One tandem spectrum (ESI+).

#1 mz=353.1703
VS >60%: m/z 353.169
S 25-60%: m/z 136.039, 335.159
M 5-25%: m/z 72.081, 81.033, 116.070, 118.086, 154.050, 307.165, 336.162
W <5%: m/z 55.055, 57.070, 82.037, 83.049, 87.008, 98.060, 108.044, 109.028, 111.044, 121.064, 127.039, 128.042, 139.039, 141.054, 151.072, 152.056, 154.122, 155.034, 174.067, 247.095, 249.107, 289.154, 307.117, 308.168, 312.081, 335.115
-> Ion C17H25N2O6+; neutral C17H24N2O6, RDBE 7; structure open. Observed at 156 s.
Annotated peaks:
  55.055 C4H7+
  72.081 C4H10N+
  81.033 C5H5O+
  83.049 C5H7O+
  87.008 C3H3O3+
  98.060 C5H8NO+
  108.044 C6H6NO+
  109.028 C6H5O2+
  116.070 C5H10NO2+
  118.086 C5H12NO2+
  127.039 C6H7O3+
  136.039 C7H6NO2+
  139.039 C7H7O3+
  154.050 C7H8NO3+ (loss of C10H17NO3)
  154.122 C9H16NO+ (loss of C8H9NO5)
  155.034 C7H7O4+ (loss of C10H18N2O2)
  249.107 C9H17N2O6+ (loss of C8H8)
  289.154 C16H21N2O3+ (loss of CH2O2 + H2O)
  307.165 C16H23N2O4+ (loss of CH2O2)
  335.159 C17H23N2O5+ (loss of H2O)
  353.169 precursor

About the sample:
Organism: Alternaria
MS platform: Q Exactive
Preparation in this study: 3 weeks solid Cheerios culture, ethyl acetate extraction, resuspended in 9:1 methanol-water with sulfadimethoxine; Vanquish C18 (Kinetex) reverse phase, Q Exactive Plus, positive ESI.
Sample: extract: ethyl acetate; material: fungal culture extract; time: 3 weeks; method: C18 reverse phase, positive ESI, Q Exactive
Study: Chemical and Genetic Fungal Diversity
Keywords: LCMS, ALTERNARIA
